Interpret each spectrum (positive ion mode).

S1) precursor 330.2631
{"peakList": [[95.085,303,"C7H11+"],[107.085,292,"C8H11+"],[109.101,737,"C8H13+"],[123.081,240],[128.142,289,"C8H18N+"],[133.102,219],[145.100,225,"C11H13+"],[149.096,210],[154.122,323,"C9H16NO+"],[155.106,999,"C9H15O2+"],[173.118,256],[180.138,262],[198.148,328,"C11H20NO2+"],[209.118,313],[269.189,239],[294.244,353],[312.253,592],[314.176,483]]}
Composition C18H36NO4+; not identified further. Elutes at 4.4 min.

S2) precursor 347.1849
{"peakList": [[107.085,220,"C8H11+"],[119.084,259,"C9H11+"],[133.099,207],[145.100,276,"C11H13+"],[147.116,171,"C11H15+"],[149.094,196,"C10H13O+"],[159.080,414,"C11H11O+"],[159.114,188],[161.059,302,"C10H9O2+"],[201.090,999,"C13H13O2+"],[215.142,202,"C15H19O+"],[227.106,287,"C15H15O2+"],[283.169,235,"C19H23O2+"],[285.181,184],[293.210,174],[329.174,273,"C20H25O4+"],[331.189,207],[347.181,198,"C20H27O5+ precursor"]]}
Composition C20H27O5+; not identified further. Elutes at 4.4 min.

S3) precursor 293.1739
{"peakList": [[95.085,221,"C7H11+"],[105.069,237,"C8H9+"],[107.085,217,"C8H11+"],[109.100,220,"C8H13+"],[119.085,265,"C9H11+"],[131.085,221,"C10H11+"],[133.100,319],[145.100,378,"C11H13+"],[147.079,182,"C10H11O+"],[159.116,388,"C12H15+"],[169.100,199],[171.116,508,"C13H15+"],[173.095,394,"C12H13O+"],[201.162,363,"C15H21+"],[211.148,410,"C16H19+"],[229.158,999,"C16H21O+"],[247.169,567,"C16H23O2+"],[291.214,425]]}
C17H25O4+; most likely C17H24O4 as [M+H]+. No structure assigned. Elutes at 4.4 min.
Ranked candidates for C17H24O4 [M+H]+: Aquilarabietic acid K, CC1(C(=O)O)CCCC2(C)C3CCC(=O)CC3C(=O)CC12: 0.40; CC1(C(=O)O)CCCC2(C)C1CCC13OC1C(=O)CCC23: 0.06; CC1(C(=O)O)CCCC2(C)C1CCC1=CC(=O)CCC12O: 0.05; other: 0.49

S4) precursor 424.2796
{"peakList": [[107.086,82,"C8H11+"],[109.100,154,"C8H13+"],[114.065,999,"C4H8N3O+"],[139.111,336,"C9H15O+"],[151.111,139,"C10H15O+"],[155.106,229,"C9H15O2+"],[165.126,150,"C11H17O+"],[193.122,124,"C12H17O2+"],[211.131,198,"C12H19O3+"],[223.131,81,"C13H19O3+"],[275.199,173,"C18H27O2+"],[293.211,744,"C18H29O3+"],[294.213,203],[311.221,180,"C18H31O4+"],[407.292,110],[421.254,320],[422.258,215],[424.281,224,"C22H38N3O5+ precursor"]]}
Formula C22H37N3O5 ([M+H]+), rings plus double bonds: 6. No structure assigned. Elutes at 4.6 min.

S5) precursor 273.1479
{"peakList": [[93.069,144,"C7H9+"],[95.086,165,"C7H11+"],[105.069,220,"C8H9+"],[107.049,758,"C7H7O+"],[109.101,316,"C8H13+"],[119.084,137,"C9H11+"],[121.063,310,"C8H9O+"],[121.102,178],[131.083,150],[133.064,497,"C9H9O+"],[147.079,999,"C10H11O+"],[159.080,445,"C11H11O+"],[171.079,244,"C12H11O+"],[173.095,155,"C12H13O+"],[183.116,132,"C14H15+"],[185.095,168,"C13H13O+"],[227.141,301,"C16H19O+"],[229.157,161,"C16H21O+"]]}
Composition C17H21O3+; not identified further. Elutes at 4.6 min.

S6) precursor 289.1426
{"peakList": [[105.070,36],[107.085,33],[117.069,21],[121.028,46,"C7H5O2+"],[133.064,69,"C9H9O+"],[145.063,69,"C10H9O+"],[147.043,35],[147.079,47,"C10H11O+"],[159.079,46,"C11H11O+"],[161.059,999,"C10H9O2+"],[162.061,101],[171.080,41,"C12H11O+"],[173.059,295,"C11H9O2+"],[187.075,378,"C12H11O2+"],[188.078,34],[225.126,42,"C16H17O+"],[243.137,40,"C16H19O2+"],[289.144,46,"C17H21O4+ precursor"]]}
Composition C17H21O4+; not identified further. Likely class: Prenol lipids. Elutes at 4.7 min.

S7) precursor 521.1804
{"peakList": [[121.027,605,"C7H5O2+"],[167.069,131,"C9H11O3+"],[201.088,107],[229.084,201,"C14H13O3+"],[231.100,93,"C14H15O3+"],[291.100,184,"C19H15O3+"],[308.103,97],[323.128,96],[336.096,114,"C20H16O5+•"],[337.107,137,"C20H17O5+"],[351.122,157,"C21H19O5+"],[352.126,102],[353.102,160],[368.126,285],[383.149,999,"C22H23O6+"],[384.152,243],[519.295,160],[519.328,110]]}
Composition C29H29O9+; not identified further. Elutes at 4.7 min.

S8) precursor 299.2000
{"peakList": [[131.085,326,"C10H11+"],[133.100,249],[145.100,999,"C11H13+"],[155.085,500,"C12H11+"],[159.116,257,"C12H15+"],[169.099,338,"C13H13+"],[181.101,286,"C14H13+"],[183.115,240,"C14H15+"],[195.116,582,"C15H15+"],[197.130,329],[209.131,327,"C16H17+"],[211.146,243,"C16H19+"],[236.154,432,"C18H20+•"],[237.162,276,"C18H21+"],[251.179,283,"C19H23+"],[253.194,534,"C19H25+"],[282.160,231],[297.184,352]]}
Composition C20H27O2+; not identified further. Elutes at 4.7 min.

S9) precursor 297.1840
{"peakList": [[131.085,169,"C10H11+"],[145.100,999,"C11H13+"],[146.104,96],[155.085,101,"C12H11+"],[157.100,106,"C12H13+"],[167.084,87],[169.100,175,"C13H13+"],[181.100,223,"C14H13+"],[183.116,121,"C14H15+"],[195.115,637,"C15H15+"],[196.122,179],[209.132,211,"C16H17+"],[221.131,148,"C17H17+"],[236.155,479,"C18H20+•"],[237.162,276,"C18H21+"],[251.178,287,"C19H23+"],[282.161,290,"C19H22O2+•"],[297.184,360,"C20H25O2+ precursor"]]}
Composition C20H25O2+; not identified further. Elutes at 4.8 min.

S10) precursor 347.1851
{"peakList": [[147.115,67,"C11H15+"],[173.095,64,"C12H13O+"],[185.096,79,"C13H13O+"],[185.131,93,"C14H17+"],[187.109,69],[201.090,972,"C13H13O2+"],[202.093,125],[213.090,200,"C14H13O2+"],[213.126,85,"C15H17O+"],[227.106,258,"C15H15O2+"],[241.159,100],[255.172,62,"C18H23O+"],[265.159,72],[283.169,185],[285.183,73,"C19H25O2+"],[329.174,999,"C20H25O4+"],[330.178,207],[347.183,106,"C20H27O5+ precursor"]]}
C20H27O5+; most likely C20H26O5 as [M+H]+. No structure assigned. Likely class: Prenol lipids. Elutes at 4.9 min.

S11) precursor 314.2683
{"peakList": [[83.086,30],[109.101,36],[131.085,51,"C10H11+"],[142.158,999,"C9H20N+"],[143.162,65],[145.100,40,"C11H13+"],[154.122,273,"C9H16NO+"],[155.085,49],[157.100,30],[169.100,30],[172.132,194,"C9H18NO2+"],[183.116,31],[195.116,65],[211.147,58],[251.179,49],[269.189,65],[282.161,33],[297.184,79]]}
Composition C18H36NO3+; not identified further. Elutes at 4.9 min.

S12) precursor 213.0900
{"peakList": [[91.053,255,"C7H7+"],[103.054,218,"C8H7+"],[107.049,919,"C7H7O+"],[121.029,90],[128.061,212,"C10H8+•"],[129.069,120,"C10H9+"],[135.044,466,"C8H7O2+"],[141.070,130],[152.061,858,"C12H8+•"],[153.065,131],[165.069,999,"C13H9+"],[166.076,384,"C13H10+•"],[167.084,550,"C13H11+"],[176.060,272,"C14H8+•"],[177.069,371,"C14H9+"],[194.073,131],[195.078,108,"C14H11O+"],[213.088,163,"C14H13O2+ precursor"]]}
Composition C14H13O2+; not identified further. Possibly an in-source product of S10. Elutes at 5.0 min.

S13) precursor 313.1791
{"peakList": [[129.069,71,"C10H9+"],[131.084,86,"C10H11+"],[143.084,56,"C11H11+"],[145.064,128,"C10H9O+"],[154.122,101],[157.100,73,"C12H13+"],[159.080,683,"C11H11O+"],[160.083,60],[169.100,82,"C13H13+"],[171.115,60,"C13H15+"],[185.095,999,"C13H13O+"],[186.098,114],[197.095,205,"C14H13O+"],[211.111,366,"C15H15O+"],[249.162,52,"C19H21+"],[252.150,114,"C18H20O+•"],[267.173,97,"C19H23O+"],[313.178,249,"C20H25O3+ precursor"]]}
Composition C20H25O3+; not identified further. Likely class: Prenol lipids. Elutes at 5.0 min.

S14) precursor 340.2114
{"peakList": [[95.085,71,"C7H11+"],[109.102,85],[119.085,115,"C9H11+"],[128.142,350,"C8H18N+"],[133.099,74],[137.094,149],[138.099,60],[166.121,306,"C10H16NO+"],[178.122,76,"C11H16NO+"],[210.112,122,"C11H16NO3+"],[236.199,59,"C15H26NO+"],[240.231,64,"C15H30NO+"],[276.195,310,"C17H26NO2+"],[277.196,75],[294.205,999,"C17H28NO3+"],[295.209,151],[322.200,349,"C18H28NO4+"],[340.210,424,"C18H30NO5+ precursor"]]}
Composition C18H30NO5+; not identified further. Elutes at 5.3 min.

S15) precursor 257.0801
{"peakList": [[103.054,126,"C8H7+"],[131.048,269,"C9H7O+"],[132.052,33],[153.017,999,"C7H5O4+"],[154.021,64],[255.063,22],[257.080,123,"C15H13O4+ precursor"]]}
[M+H]+, C15H12O4, O=C1CC(c2ccccc2)Oc2cc(O)cc(O)c21, Pinocembrin [level 2]. Belongs to Phenylpropanoids and polyketides / Flavonoids. Elutes at 5.3 min.

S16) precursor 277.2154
{"peakList": [[79.054,309,"C6H7+"],[81.070,552,"C6H9+"],[91.054,576,"C7H7+"],[93.069,713,"C7H9+"],[95.085,277,"C7H11+"],[105.069,999,"C8H9+"],[107.085,502,"C8H11+"],[109.101,255,"C8H13+"],[119.085,586,"C9H11+"],[121.101,332,"C9H13+"],[123.080,310,"C8H11O+"],[131.085,468,"C10H11+"],[133.101,744],[145.100,395,"C11H13+"],[147.117,410,"C11H15+"],[159.118,322],[161.130,330],[275.276,535]]}
Composition C18H29O2+; not identified further. Elutes at 5.4 min.

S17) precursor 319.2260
{"peakList": [[107.085,322,"C8H11+"],[109.101,397,"C8H13+"],[123.116,642,"C9H15+"],[133.100,546],[143.084,307,"C11H11+"],[145.100,428,"C11H13+"],[147.116,818,"C11H15+"],[149.095,633,"C10H13O+"],[151.110,409,"C10H15O+"],[159.116,425,"C12H15+"],[163.111,473,"C11H15O+"],[171.116,356,"C13H15+"],[173.131,301,"C13H17+"],[199.147,506,"C15H19+"],[255.209,999,"C19H27+"],[271.205,387,"C19H27O+"],[273.220,410,"C19H29O+"],[317.210,771]]}
Composition C20H31O3+; not identified further. Elutes at 5.4 min.

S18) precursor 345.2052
{"peakList": [[143.084,40],[145.065,24],[157.064,60,"C11H9O+"],[157.100,59,"C12H13+"],[161.096,53],[171.080,269,"C12H11O+"],[172.083,42],[185.096,38],[188.083,90],[203.105,999,"C13H15O2+"],[204.109,103],[215.106,96,"C14H15O2+"],[217.122,23],[227.142,102,"C16H19O+"],[229.122,140,"C15H17O2+"],[267.174,70,"C19H23O+"],[285.183,69,"C19H25O2+"],[345.204,60,"C21H29O4+ precursor"]]}
C21H29O4+; most likely C21H28O4 as [M+H]+. No structure assigned. Likely class: Prenol lipids. Elutes at 5.7 min.
Ranked candidates for C21H28O4 [M+H]+: Methyl 15-hydroxy-7-oxodehydroabietate, COC(=O)C1(C)CCCC2(C)c3ccc(C(C)(C)O)cc3C(=O)CC12: 0.38; COC(=O)C1(C)CCCC2(C)c3cc(OC)c(C(C)=O)cc3CCC12: 0.27; COC(=O)C1(C)CCCC2(C)c3cc(O)c(C(C)C)cc3C(=O)CC12: 0.05; other: 0.30

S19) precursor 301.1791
{"peakList": [[95.085,447],[105.069,284,"C8H9+"],[109.101,939,"C8H13+"],[117.069,283,"C9H9+"],[129.069,219,"C10H9+"],[131.085,999,"C10H11+"],[133.064,572,"C9H9O+"],[133.100,678],[143.084,601,"C11H11+"],[145.100,216,"C11H13+"],[155.085,348,"C12H11+"],[159.115,230,"C12H15+"],[173.131,223,"C13H17+"],[197.132,267,"C15H17+"],[211.147,241,"C16H19+"],[253.196,236],[255.173,648,"C18H23O+"],[301.181,398,"C19H25O3+ precursor"]]}
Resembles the [M+H-H2O]+ spectrum of 7-hydroxy-1,4a-dimethyl-9-oxo-7-propan-2-yl-2,3,4,4b,5,6,10,10a-octahydrophenanthrene-1-carboxylic acid (CC(C)C1(O)C=C2C(=O)CC3C(C)(C(=O)O)CCCC3(C)C2CC1, m/z 317.2111); the precursor differs by -CH4. Ion formula C19H25O3+. The scaffold is a hypothesis. Elutes at 5.7 min.

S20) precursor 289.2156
{"peakList": [[93.069,216,"C7H9+"],[107.084,250,"C8H11+"],[119.086,247],[131.084,318,"C10H11+"],[133.101,227],[145.100,225,"C11H13+"],[147.079,270,"C10H11O+"],[159.079,672,"C11H11O+"],[159.116,243,"C12H15+"],[161.096,217,"C11H13O+"],[163.111,274,"C11H15O+"],[171.114,208],[173.095,357,"C12H13O+"],[173.130,218],[189.126,310,"C13H17O+"],[215.143,995,"C15H19O+"],[229.157,300,"C16H21O+"],[289.215,999,"C19H29O2+ precursor"]]}
Composition C19H29O2+; not identified further. Elutes at 5.8 min.

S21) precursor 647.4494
{"peakList": [[333.202,27],[335.218,999],[336.222,198],[337.234,191,"C18H34NaO4+"],[338.237,27]]}
Composition C36H64NaO8+; not identified further. Elutes at 5.9 min.

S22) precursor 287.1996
{"peakList": [[81.069,59,"C6H9+"],[119.085,68,"C9H11+"],[131.085,88,"C10H11+"],[145.100,79,"C11H13+"],[147.115,73],[157.100,84,"C12H13+"],[171.079,999,"C12H11O+"],[172.083,117],[183.117,65,"C14H15+"],[185.132,79,"C14H17+"],[209.131,68,"C16H17+"],[211.111,92],[213.126,870,"C15H17O+"],[214.129,130],[226.134,120,"C16H18O+•"],[227.141,295,"C16H19O+"],[271.203,65],[287.200,105,"C19H27O2+ precursor"]]}
Composition C19H27O2+; not identified further. Elutes at 6.0 min.

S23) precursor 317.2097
{"peakList": [[93.070,291,"C7H9+"],[105.034,450,"C7H5O+"],[105.069,367,"C8H9+"],[107.085,269,"C8H11+"],[109.101,334,"C8H13+"],[121.101,296,"C9H13+"],[133.100,373],[135.117,254],[145.100,476,"C11H13+"],[147.079,307,"C10H11O+"],[147.116,344,"C11H15+"],[149.059,999,"C9H9O2+"],[149.094,408],[159.116,285,"C12H15+"],[187.111,312,"C13H15O+"],[197.131,331,"C15H17+"],[253.194,388,"C19H25+"],[317.209,297,"C20H29O3+ precursor"]]}
C20H29O3+; most likely C20H28O3 as [M+H]+. No structure assigned. Elutes at 6.0 min.
Ranked candidates for C20H28O3 [M+H]+: CC(C)(O)c1ccc2c(c1)CCC1C(C)(C(=O)O)CCCC21C: 0.48; C=CC1(C)CC2CCC3C(C)(C(=O)O)CCCC3(C)C2=CC1=O: 0.07; other: 0.45

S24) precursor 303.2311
{"peakList": [[105.069,584,"C8H9+"],[107.084,651,"C8H11+"],[109.101,351,"C8H13+"],[119.085,471,"C9H11+"],[121.100,373,"C9H13+"],[133.101,432],[145.100,401,"C11H13+"],[147.079,369,"C10H11O+"],[147.115,475],[161.131,713,"C12H17+"],[163.111,999,"C11H15O+"],[171.117,477,"C13H15+"],[173.131,407,"C13H17+"],[189.125,312],[199.149,358],[255.214,477],[285.224,286],[303.229,934,"C20H31O2+ precursor"]]}
Composition C20H31O2+; not identified further. Elutes at 6.3 min.

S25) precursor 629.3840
{"peakList": [[187.111,296,"C13H15O+"],[188.114,40],[269.189,51,"C19H25O+"],[315.195,999,"C20H27O3+"],[316.198,223],[317.208,114,"C20H29O3+"]]}
Composition C40H53O6+; not identified further. Likely class: Prenol lipids. Elutes at 6.3 min.

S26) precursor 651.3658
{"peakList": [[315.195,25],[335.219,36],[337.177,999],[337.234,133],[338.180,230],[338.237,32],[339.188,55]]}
Composition C40H52NaO6+; not identified further. Likely class: Prenol lipids. Elutes at 6.3 min.

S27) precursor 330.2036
{"peakList": [[95.085,111,"C7H11+"],[107.085,61,"C8H11+"],[131.084,60,"C10H11+"],[145.102,61],[147.077,73,"C8H12NaO+"],[149.095,100,"C10H13O+"],[171.081,85],[187.111,999,"C13H15O+"],[188.114,109],[199.111,187],[209.132,129,"C16H17+"],[213.128,135],[227.142,80,"C16H19O+"],[259.206,88],[269.191,101],[287.200,111],[315.194,513],[330.201,111,"C18H29NNaO3+ precursor"]]}
C18H29NNaO3+; most likely C18H29NO3 as [M+Na]+. No structure assigned. Another ion of the same compound would help confirm this. Elutes at 6.4 min.

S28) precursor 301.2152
{"peakList": [[105.069,120,"C8H9+"],[121.100,145,"C9H13+"],[131.085,100,"C10H11+"],[133.100,172],[143.085,128,"C11H11+"],[145.100,183,"C11H13+"],[147.116,259,"C11H15+"],[157.100,113,"C12H13+"],[159.116,159,"C12H15+"],[171.080,99,"C12H11O+"],[173.132,94,"C13H17+"],[187.111,999,"C13H15O+"],[188.114,119],[199.111,97,"C14H15O+"],[199.147,155,"C15H19+"],[213.126,110,"C15H17O+"],[255.209,345,"C19H27+"],[301.215,161,"C20H29O2+ precursor"]]}
C20H29O2+; most likely C20H28O2 as [M+H]+. No structure assigned. Elutes at 6.4 min.

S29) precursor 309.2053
{"peakList": [[81.070,36],[95.085,49,"C7H11+"],[107.085,41,"C8H11+"],[119.085,67,"C9H11+"],[123.044,131,"C7H7O2+"],[131.084,53,"C10H11+"],[142.159,36],[145.102,56],[151.112,36],[165.090,699,"C10H13O2+"],[166.094,83],[178.123,34],[179.106,58,"C11H15O2+"],[193.121,999,"C12H17O2+"],[194.126,106],[263.197,57],[289.200,33],[291.194,36]]}
C18H29O4+; most likely C18H28O4 as [M+H]+. No structure assigned. Elutes at 6.4 min.

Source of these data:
Organism or sample type: Mus musculus
Mass spectrometer: maXis
Preparation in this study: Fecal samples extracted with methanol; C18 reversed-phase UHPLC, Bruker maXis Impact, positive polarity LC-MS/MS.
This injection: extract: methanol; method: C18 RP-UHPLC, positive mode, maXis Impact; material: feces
Dataset: SEED Mouse Fecal
Tags: mouse, fecal, SEED
